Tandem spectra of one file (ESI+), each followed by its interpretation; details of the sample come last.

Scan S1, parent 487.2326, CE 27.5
>25%	469.220, 437.196 [C26H29O6+ (loss of CH6O2)], 413.158, 400.151 [C22H24O7+•], 397.127, 395.148, 381.131, 380.124, 369.171 [C22H25O5+], 365.102, 349.105, 337.107, 323.091, 121.102 [C9H13+], 119.086 [C9H11+], 109.102 [C8H13+], 107.086 [C8H11+], 105.071 [C8H9+], 95.086 [C7H11+], 93.070 [C7H9+], 81.070 [C6H9+], 69.034 [C4H5O+]
Which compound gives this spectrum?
Ion formula C27H35O8+; adduct and structure open.

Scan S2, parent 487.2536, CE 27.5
>25%	193.159 [C13H21O+], 137.096 [C9H13O+], 109.102 [C8H13+], 95.086 [C7H11+], 85.029 [C4H5O2+], 83.050 [C5H7O+], 81.071 [C6H9+], 67.055 [C5H7+]
<25%	325.162, 175.148 [C13H19+], 135.117 [C10H15+], 135.080 [C9H11O+], 133.049 [C5H9O4+], 107.086 [C8H11+], 97.029 [C5H5O2+], 95.050 [C6H7O+], 93.070 [C7H9+], 73.029 [C3H5O2+], 69.071 [C5H9+], 69.034 [C4H5O+], 57.034 [C3H5O+], 55.055 [C4H7+]
What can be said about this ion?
Ion formula C24H39O10+; adduct and structure open.

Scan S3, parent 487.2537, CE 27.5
>25%	193.159 [C13H21O+], 137.096 [C9H13O+], 135.081 [C9H11O+], 109.102 [C8H13+], 107.086 [C8H11+], 85.029 [C4H5O2+], 83.050 [C5H7O+], 81.071 [C6H9+], 69.034 [C4H5O+], 67.055 [C5H7+]
<25%	175.148 [C13H19+], 127.039 [C6H7O3+], 119.086 [C9H11+], 109.065 [C7H9O+], 97.029 [C5H5O2+], 95.086 [C7H11+], 95.050 [C6H7O+], 93.071 [C7H9+], 73.029 [C3H5O2+], 69.071 [C5H9+], 57.034 [C3H5O+], 55.055 [C4H7+]
Identity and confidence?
Ion formula C24H39O10+; adduct and structure open.

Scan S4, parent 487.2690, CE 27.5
>25%	83.050 [C5H7O+]
<25%	469.258 [C28H37O6+ (loss of H2O)], 451.248 [C28H35O5+ (loss of 2 H2O)], 433.238 [C28H33O4+ (loss of 3 H2O)], 407.259 [C27H35O3+ (loss of CH4O4)], 183.117 [C14H15+], 171.117 [C13H15+], 159.117 [C12H15+], 157.101 [C12H13+], 155.086 [C12H11+], 145.101 [C11H13+], 143.086 [C11H11+], 131.086 [C10H11+], 119.086 [C9H11+], 107.086 [C8H11+], 105.070 [C8H9+], 95.086 [C7H11+], 93.070 [C7H9+], 91.055 [C7H7+], 81.071 [C6H9+], 67.055 [C5H7+], 55.055 [C4H7+]
Annotation?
Ion formula C28H39O7+; adduct and structure open.

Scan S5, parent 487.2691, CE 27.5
>25%	451.248 [C28H35O5+ (loss of 2 H2O)], 433.238 [C28H33O4+ (loss of 3 H2O)], 415.228 [C28H31O3+ (loss of H8O4)], 405.243 [C27H33O3+ (loss of CH6O4)], 171.117 [C13H15+], 159.117 [C12H15+], 157.101 [C12H13+], 147.117 [C11H15+], 145.101 [C11H13+], 143.086 [C11H11+], 133.101 [C10H13+], 119.086 [C9H11+], 107.086 [C8H11+], 105.070 [C8H9+], 95.086 [C7H11+], 95.050 [C6H7O+], 93.070 [C7H9+], 91.055 [C7H7+], 83.050 [C5H7O+], 81.071 [C6H9+], 79.055 [C6H7+], 67.055 [C5H7+]
Which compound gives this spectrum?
Ion formula C28H39O7+; adduct and structure open.

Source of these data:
Species named by the depositors: Schisandra chinensis
Mass spectrometer: Q Exactive
Title: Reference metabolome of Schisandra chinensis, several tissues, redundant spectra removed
